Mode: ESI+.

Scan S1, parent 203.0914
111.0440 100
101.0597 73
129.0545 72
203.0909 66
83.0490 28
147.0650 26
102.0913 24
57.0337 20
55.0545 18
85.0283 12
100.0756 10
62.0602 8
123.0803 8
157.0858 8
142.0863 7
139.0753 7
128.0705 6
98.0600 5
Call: Composition C9H15O5+; not identified further. It comes off at 0.4 min.
Peak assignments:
- 55.0545: C4H7+
- 57.0337: C3H5O+
- 83.0490: C5H7O+
- 85.0283: C4H5O2+
- 101.0597: C5H9O2+
- 111.0440: C6H7O2+ loss of C3H8O3
- 123.0803: C8H11O+ loss of CH4O4
- 129.0545: C6H9O3+ loss of C3H6O2
- 139.0753: C8H11O2+ loss of CH2O2 + H2O
- 147.0650: C6H11O4+ loss of C3H4O
- 157.0858: C8H13O3+ loss of CH2O2
- 203.0909: C9H15O5+ (precursor)

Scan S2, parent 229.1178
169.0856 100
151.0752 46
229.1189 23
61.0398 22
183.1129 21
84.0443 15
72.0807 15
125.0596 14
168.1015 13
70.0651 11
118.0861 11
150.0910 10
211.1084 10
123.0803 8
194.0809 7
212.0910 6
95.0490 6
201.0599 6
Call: Composition C10H17N2O4+; not identified further. Likely class: Carboxylic acids and derivatives. It comes off at 0.4 min.
Peak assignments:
- 70.0651: C4H8N+
- 72.0807: C4H10N+
- 84.0443: C4H6NO+
- 95.0490: C6H7O+
- 118.0861: C5H12NO2+
- 123.0803: C8H11O+
- 125.0596: C7H9O2+
- 150.0910: C9H12NO+ loss of CH5NO3
- 151.0752: C9H11O2+ loss of CH6N2O2
- 168.1015: C9H14NO2+ loss of CH3NO2
- 169.0856: C9H13O3+ loss of CH4N2O
- 183.1129: C9H15N2O2+ loss of CH2O2
- 194.0809: C10H12NO3+ loss of H2O + NH3
- 211.1084: C10H15N2O3+ loss of H2O
- 212.0910: C10H14NO4+ loss of NH3
- 229.1189: C10H17N2O4+ (precursor)

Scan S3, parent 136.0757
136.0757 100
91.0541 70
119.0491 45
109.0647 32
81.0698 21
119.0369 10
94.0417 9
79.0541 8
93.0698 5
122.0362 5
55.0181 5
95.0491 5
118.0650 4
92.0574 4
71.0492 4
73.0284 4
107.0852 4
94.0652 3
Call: Composition C8H10NO+; not identified further. It comes off at 0.4 min.
Peak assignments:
- 55.0181: C3H3O+ loss of C5H7N
- 71.0492: C4H7O+ loss of C4H3N
- 79.0541: C6H7+ loss of C2H3NO
- 81.0698: C6H9+ loss of C2HNO
- 91.0541: C7H7+ loss of CH3NO
- 93.0698: C7H9+ loss of HNCO
- 94.0417: C6H6O+•
- 94.0652: C6H8N+ loss of C2H2O
- 95.0491: C6H7O+ loss of C2H3N
- 109.0647: C7H9O+ loss of HCN
- 118.0650: C8H8N+ loss of H2O
- 119.0491: C8H7O+ loss of NH3
- 136.0757: C8H10NO+ (precursor)

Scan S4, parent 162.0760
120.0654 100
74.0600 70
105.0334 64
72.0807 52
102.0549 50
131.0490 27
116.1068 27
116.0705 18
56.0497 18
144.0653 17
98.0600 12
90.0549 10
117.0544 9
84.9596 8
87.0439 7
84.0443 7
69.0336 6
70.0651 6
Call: C6H12NO4+; most likely C6H11NO4 as [M+H]+. No structure assigned. Likely class: Carboxylic acids and derivatives. It comes off at 0.4 min.
Peak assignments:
- 56.0497: C3H6N+
- 69.0336: C4H5O+ loss of C2H7NO3
- 70.0651: C4H8N+ loss of C2H4O4
- 72.0807: C4H10N+ loss of C2H2O4
- 74.0600: C3H8NO+ loss of C3H4O3
- 84.0443: C4H6NO+ loss of C2H6O3
- 87.0439: C4H7O2+ loss of C2H5NO2
- 90.0549: C3H8NO2+ loss of C3H4O2
- 98.0600: C5H8NO+ loss of CH2O2 + H2O
- 102.0549: C4H8NO2+ loss of C2H4O2
- 116.0705: C5H10NO2+ loss of CH2O2
- 117.0544: C5H9O3+ loss of CH3NO
- 120.0654: C4H10NO3+ loss of C2H2O
- 144.0653: C6H10NO3+ loss of H2O

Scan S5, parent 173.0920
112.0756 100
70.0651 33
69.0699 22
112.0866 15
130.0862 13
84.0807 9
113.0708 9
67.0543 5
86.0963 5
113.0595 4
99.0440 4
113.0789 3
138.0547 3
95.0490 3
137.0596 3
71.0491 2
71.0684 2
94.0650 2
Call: Composition C7H13N2O3+; not identified further. It comes off at 0.4 min.
Peak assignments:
- 67.0543: C5H7+
- 69.0699: C5H9+
- 70.0651: C4H8N+
- 84.0807: C5H10N+ loss of C2H3NO3
- 86.0963: C5H12N+ loss of C2HNO3
- 112.0756: C6H10NO+ loss of CH3NO2
- 113.0595: C6H9O2+ loss of CH4N2O
- 113.0708: C5H9N2O+ loss of C2H4O2
- 130.0862: C6H12NO2+ loss of HNCO

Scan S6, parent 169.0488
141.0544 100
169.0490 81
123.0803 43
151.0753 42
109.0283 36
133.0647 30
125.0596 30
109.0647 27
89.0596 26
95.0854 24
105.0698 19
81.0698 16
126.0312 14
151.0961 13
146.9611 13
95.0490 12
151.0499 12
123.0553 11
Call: C8H9O4+; most likely C8H8O4 as [M+H]+. No structure assigned. It comes off at 0.4 min.
Candidates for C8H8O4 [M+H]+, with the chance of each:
- 2,6-Dimethoxyquinone, COC1=CC(=O)C=C(OC)C1=O 0.18
- 2,5-Dimethoxy-1,4-benzoquinone, COC1=CC(=O)C(OC)=CC1=O 0.14
- 4,5-dimethoxycyclohexa-3,5-diene-1,2-dione, COC1=CC(=O)C(=O)C=C1OC 0.05
- 3,5-dimethoxycyclohexa-3,5-diene-1,2-dione, COC1=CC(=O)C(=O)C(OC)=C1 0.04
- something else 0.59
Peak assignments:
- 81.0698: C6H9+ loss of C2O4
- 95.0490: C6H7O+ loss of C2H2O3
- 109.0283: C6H5O2+ loss of C2H4O2
- 125.0596: C7H9O2+ loss of CO2
- 126.0312: C6H6O3+•
- 141.0544: C7H9O3+ loss of CO
- 169.0490: C8H9O4+ (precursor)

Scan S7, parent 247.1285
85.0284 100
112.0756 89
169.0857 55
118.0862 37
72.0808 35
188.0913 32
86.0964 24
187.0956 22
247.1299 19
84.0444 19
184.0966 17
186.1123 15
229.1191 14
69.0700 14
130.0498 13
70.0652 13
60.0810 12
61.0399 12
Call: C10H19N2O5+; most likely C10H18N2O5 as [M+H]+. No structure assigned. Likely class: Carboxylic acids and derivatives. It comes off at 0.4 min.
Candidates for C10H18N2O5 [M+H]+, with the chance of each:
- gamma-glutamylvaline, CC(C)C(NC(=O)CCC(N)C(=O)O)C(=O)O 0.10
- something else 0.90
Peak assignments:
- 60.0810: C3H10N+
- 69.0700: C5H9+
- 70.0652: C4H8N+
- 72.0808: C4H10N+
- 84.0444: C4H6NO+
- 85.0284: C4H5O2+
- 86.0964: C5H12N+
- 112.0756: C6H10NO+
- 118.0862: C5H12NO2+
- 130.0498: C5H8NO3+
- 169.0857: C9H13O3+ loss of CH6N2O2
- 184.0966: C9H14NO3+ loss of CH5NO2
- 186.1123: C9H16NO3+ loss of CH3NO2
- 187.0956: C9H15O4+ loss of CH4N2O
- 188.0913: C8H14NO4+ loss of C2H5NO
- 247.1299: C10H19N2O5+ (precursor)

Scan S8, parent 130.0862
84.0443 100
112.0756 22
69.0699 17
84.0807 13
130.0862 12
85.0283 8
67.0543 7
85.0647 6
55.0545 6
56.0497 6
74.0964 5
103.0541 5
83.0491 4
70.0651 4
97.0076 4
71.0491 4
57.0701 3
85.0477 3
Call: Composition C6H12NO2+; not identified further. It comes off at 0.5 min.
Peak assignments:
- 55.0545: C4H7+ loss of C2H5NO2
- 56.0497: C3H6N+ loss of C3H6O2
- 67.0543: C5H7+ loss of CH5NO2
- 69.0699: C5H9+ loss of CH3NO2
- 74.0964: C4H12N+ loss of C2O2
- 83.0491: C5H7O+ loss of CH5NO
- 84.0443: C4H6NO+ loss of C2H6O
- 84.0807: C5H10N+ loss of CH2O2
- 85.0283: C4H5O2+ loss of C2H7N
- 85.0647: C5H9O+ loss of CH3NO
- 112.0756: C6H10NO+ loss of H2O
- 130.0862: C6H12NO2+ (precursor)

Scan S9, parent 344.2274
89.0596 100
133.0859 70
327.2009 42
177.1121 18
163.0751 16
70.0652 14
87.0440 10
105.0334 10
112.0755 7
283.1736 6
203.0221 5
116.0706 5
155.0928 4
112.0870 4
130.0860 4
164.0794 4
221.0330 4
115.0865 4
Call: C14H30O8, seen as [M+NH4]+; assigned to heptaethylene glycol, OCCOCCOCCOCCOCCOCCOCCO. Likely class: Organooxygen compounds. It comes off at 0.5 min.
Candidates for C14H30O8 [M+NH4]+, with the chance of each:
- heptaethylene glycol, OCCOCCOCCOCCOCCOCCOCCO 0.91
- something else 0.09
Peak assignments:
- 87.0440: C4H7O2+
- 89.0596: C4H9O2+ (piece *CCOCCO)
- 105.0334: C7H5O+
- 133.0859: C6H13O3+ (piece *CCOCCOCCO)
- 163.0751: C10H11O2+
- 177.1121: C8H17O4+ (piece *CCOCCOCCOCCO)
- 327.2009: C14H31O8+ loss of NH3

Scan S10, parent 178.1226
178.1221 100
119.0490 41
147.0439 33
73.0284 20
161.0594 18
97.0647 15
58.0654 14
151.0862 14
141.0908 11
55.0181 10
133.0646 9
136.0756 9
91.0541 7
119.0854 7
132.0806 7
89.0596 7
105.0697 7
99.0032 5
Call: Composition C11H16NO+; not identified further. It comes off at 0.5 min.
Candidates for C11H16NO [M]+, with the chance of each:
- trimethyl(phenacyl)azanium, C[N+](C)(C)CC(=O)c1ccccc1 0.33
- something else 0.67
Peak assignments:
- 55.0181: C3H3O+
- 58.0654: C3H8N+
- 91.0541: C7H7+ loss of C4H9NO
- 97.0647: C6H9O+ loss of C5H7N
- 105.0697: C8H9+ loss of C3H7NO
- 119.0490: C8H7O+ loss of C3H9N
- 119.0854: C9H11+ loss of C2H5NO
- 132.0806: C9H10N+ loss of C2H6O
- 133.0646: C9H9O+ loss of C2H7N
- 136.0756: C8H10NO+ loss of C3H6
- 178.1221: C11H16NO+ (precursor)

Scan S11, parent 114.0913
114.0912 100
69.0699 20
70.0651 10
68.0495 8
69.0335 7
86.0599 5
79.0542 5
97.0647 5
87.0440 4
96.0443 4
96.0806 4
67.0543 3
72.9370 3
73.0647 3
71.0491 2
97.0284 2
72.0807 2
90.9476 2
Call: Composition C6H12NO+; not identified further. It comes off at 0.5 min.
Peak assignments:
- 67.0543: C5H7+ loss of CH5NO
- 68.0495: C4H6N+ loss of C2H6O
- 69.0335: C4H5O+ loss of C2H7N
- 69.0699: C5H9+ loss of CH3NO
- 70.0651: C4H8N+ loss of C2H4O
- 71.0491: C4H7O+ loss of C2H5N
- 72.0807: C4H10N+ loss of C2H2O
- 73.0647: C4H9O+ loss of C2H3N
- 79.0542: C6H7+ loss of H2O + NH3
- 86.0599: C4H8NO+ loss of C2H4
- 96.0806: C6H10N+ loss of H2O
- 97.0647: C6H9O+ loss of NH3
- 114.0912: C6H12NO+ (precursor)

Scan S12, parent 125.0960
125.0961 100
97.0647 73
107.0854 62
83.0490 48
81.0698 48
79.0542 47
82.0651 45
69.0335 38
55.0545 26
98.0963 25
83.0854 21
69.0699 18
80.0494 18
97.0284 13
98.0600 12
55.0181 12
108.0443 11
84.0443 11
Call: Composition C8H13O+; not identified further. Possibly formed in the source. It comes off at 0.6 min.
Peak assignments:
- 55.0181: C3H3O+ loss of C5H10
- 55.0545: C4H7+ loss of C4H6O
- 69.0335: C4H5O+ loss of C4H8
- 69.0699: C5H9+ loss of C3H4O
- 79.0542: C6H7+ loss of C2H6O
- 81.0698: C6H9+ loss of C2H4O
- 83.0490: C5H7O+ loss of C3H6
- 83.0854: C6H11+ loss of C2H2O
- 97.0647: C6H9O+ loss of C2H4
- 107.0854: C8H11+ loss of H2O
- 125.0961: C8H13O+ (precursor)

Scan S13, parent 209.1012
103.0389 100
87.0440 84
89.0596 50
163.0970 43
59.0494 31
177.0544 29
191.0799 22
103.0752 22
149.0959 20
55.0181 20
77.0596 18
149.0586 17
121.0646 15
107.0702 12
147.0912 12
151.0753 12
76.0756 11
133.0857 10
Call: Composition C8H17O6+; not identified further. It comes off at 0.6 min.
Peak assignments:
- 55.0181: C3H3O+
- 59.0494: C3H7O+
- 77.0596: C3H9O2+
- 87.0440: C4H7O2+
- 89.0596: C4H9O2+
- 103.0389: C4H7O3+
- 103.0752: C5H11O2+
- 107.0702: C4H11O3+
- 133.0857: C6H13O3+ loss of C2H4O3
- 163.0970: C7H15O4+ loss of CH2O2

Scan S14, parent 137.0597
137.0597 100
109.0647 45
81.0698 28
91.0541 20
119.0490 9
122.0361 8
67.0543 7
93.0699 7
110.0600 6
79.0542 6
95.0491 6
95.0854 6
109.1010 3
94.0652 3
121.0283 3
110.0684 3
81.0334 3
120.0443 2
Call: Composition C8H9O2+; not identified further. It comes off at 0.6 min.
Peak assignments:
- 67.0543: C5H7+ loss of C3H2O2
- 79.0542: C6H7+ loss of C2H2O2
- 81.0334: C5H5O+ loss of C3H4O
- 81.0698: C6H9+ loss of C2O2
- 91.0541: C7H7+ loss of CH2O2
- 93.0699: C7H9+ loss of CO2
- 95.0491: C6H7O+ loss of C2H2O
- 109.0647: C7H9O+ loss of CO
- 119.0490: C8H7O+ loss of H2O
- 121.0283: C7H5O2+ loss of CH4
- 122.0361: C7H6O2+•
- 137.0597: C8H9O2+ (precursor)

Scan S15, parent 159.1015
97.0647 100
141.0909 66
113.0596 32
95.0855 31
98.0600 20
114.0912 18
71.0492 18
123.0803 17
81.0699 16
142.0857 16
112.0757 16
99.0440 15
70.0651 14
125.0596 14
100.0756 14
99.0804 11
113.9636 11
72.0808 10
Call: Level 4: C8H14O3 | [M+H]+. It comes off at 0.6 min.
Peak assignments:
- 71.0492: C4H7O+ loss of C4H8O2
- 81.0699: C6H9+ loss of C2H6O3
- 95.0855: C7H11+ loss of CH2O2 + H2O
- 97.0647: C6H9O+ loss of C2H6O2
- 99.0440: C5H7O2+ loss of C3H8O
- 99.0804: C6H11O+ loss of C2H4O2
- 113.0596: C6H9O2+ loss of C2H6O
- 123.0803: C8H11O+ loss of 2 H2O
- 125.0596: C7H9O2+ loss of CH6O
- 141.0909: C8H13O2+ loss of H2O

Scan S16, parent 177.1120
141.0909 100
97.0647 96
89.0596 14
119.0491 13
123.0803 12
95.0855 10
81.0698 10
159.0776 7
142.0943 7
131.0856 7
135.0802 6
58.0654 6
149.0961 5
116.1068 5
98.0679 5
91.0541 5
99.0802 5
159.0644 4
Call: C8H17O4+; most likely C8H16O4 as [M+H]+. No structure assigned. It comes off at 0.6 min.
Candidates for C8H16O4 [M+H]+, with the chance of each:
- CC(O)C1(O)CCC(O)OC1C (in silico) 0.18
- 2,3-Dihydropyrenophorolic acid, CC(O)CCC(O)CCC(=O)O 0.04
- something else 0.78
Peak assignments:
- 81.0698: C6H9+ loss of C2H8O4
- 89.0596: C4H9O2+ loss of C4H8O2
- 91.0541: C7H7+ loss of CH10O4
- 95.0855: C7H11+ loss of CH6O4
- 97.0647: C6H9O+ loss of C2H8O3
- 99.0802: C6H11O+ loss of C2H6O3
- 123.0803: C8H11O+ loss of 3 H2O
- 141.0909: C8H13O2+ loss of 2 H2O

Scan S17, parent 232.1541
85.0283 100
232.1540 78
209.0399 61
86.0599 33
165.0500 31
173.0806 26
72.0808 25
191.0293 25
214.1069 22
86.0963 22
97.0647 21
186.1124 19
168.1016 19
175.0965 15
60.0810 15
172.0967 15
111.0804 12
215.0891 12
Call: Lipid: CAR 4:0 (C11H21NO4, [M+H]+). It comes off at 0.7 min.
Peak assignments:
- 60.0810: C3H10N+
- 72.0808: C4H10N+
- 85.0283: C4H5O2+
- 86.0599: C4H8NO+
- 86.0963: C5H12N+
- 97.0647: C6H9O+
- 111.0804: C7H11O+
- 168.1016: C9H14NO2+ loss of C2H8O2
- 172.0967: C8H14NO3+ loss of C3H8O
- 173.0806: C8H13O4+ loss of C3H9N
- 175.0965: C8H15O4+ loss of C3H7N
- 186.1124: C9H16NO3+ loss of C2H6O
- 232.1540: C11H22NO4+ (precursor)

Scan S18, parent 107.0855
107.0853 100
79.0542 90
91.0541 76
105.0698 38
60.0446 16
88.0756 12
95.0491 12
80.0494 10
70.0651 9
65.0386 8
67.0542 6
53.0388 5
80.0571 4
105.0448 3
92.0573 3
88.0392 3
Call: Composition C8H11+; not identified further. Possibly formed in the source. It comes off at 0.7 min.
Peak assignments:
- 53.0388: C4H5+ loss of C4H6
- 65.0386: C5H5+ loss of C3H6
- 67.0542: C5H7+ loss of C3H4
- 79.0542: C6H7+ loss of C2H4
- 91.0541: C7H7+ loss of CH4
- 107.0853: C8H11+ (precursor)

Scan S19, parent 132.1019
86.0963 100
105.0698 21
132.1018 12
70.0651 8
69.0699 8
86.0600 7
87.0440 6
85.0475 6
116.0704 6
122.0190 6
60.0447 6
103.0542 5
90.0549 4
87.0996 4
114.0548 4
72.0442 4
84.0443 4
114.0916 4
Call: C6H14NO2+; most likely C6H13NO2 as [M+H]+. No structure assigned. Likely class: Carboxylic acids and derivatives. It comes off at 0.7 min.
Candidates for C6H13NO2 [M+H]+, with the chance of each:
- Leucine, CC(C)CC(N)C(=O)O 0.15
- Isoleucine, CCC(C)C(N)C(=O)O 0.04
- Norleucine, CCCCC(N)C(=O)O 0.04
- something else 0.77
Peak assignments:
- 60.0447: C2H6NO+ loss of C4H8O
- 69.0699: C5H9+ loss of CH5NO2
- 70.0651: C4H8N+ loss of C2H6O2
- 86.0600: C4H8NO+ loss of C2H6O
- 86.0963: C5H12N+ loss of CH2O2
- 87.0440: C4H7O2+ loss of C2H7N
- 90.0549: C3H8NO2+ loss of C3H6
- 116.0704: C5H10NO2+ loss of CH4
- 132.1018: C6H14NO2+ (precursor)

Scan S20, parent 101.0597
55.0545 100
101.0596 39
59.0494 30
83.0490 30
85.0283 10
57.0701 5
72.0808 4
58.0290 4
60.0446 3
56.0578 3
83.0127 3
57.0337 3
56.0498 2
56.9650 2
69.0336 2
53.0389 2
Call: Composition C5H9O2+; not identified further. Possibly formed in the source. It comes off at 0.7 min.
Peak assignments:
- 55.0545: C4H7+ loss of CH2O2
- 57.0701: C4H9+ loss of CO2
- 59.0494: C3H7O+ loss of C2H2O
- 83.0490: C5H7O+ loss of H2O
- 85.0283: C4H5O2+ loss of CH4
- 101.0596: C5H9O2+ (precursor)

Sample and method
Source given for the study: built environment
Instrument: Q Exactive
Study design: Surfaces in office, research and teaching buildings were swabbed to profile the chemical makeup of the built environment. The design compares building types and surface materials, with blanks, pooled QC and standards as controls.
Sample: setting: office building; surface location: stair_handrail; extract: 50% ethanol; method: C18 positive ESI Q Exactive Plus; material: metal surface swab
Project: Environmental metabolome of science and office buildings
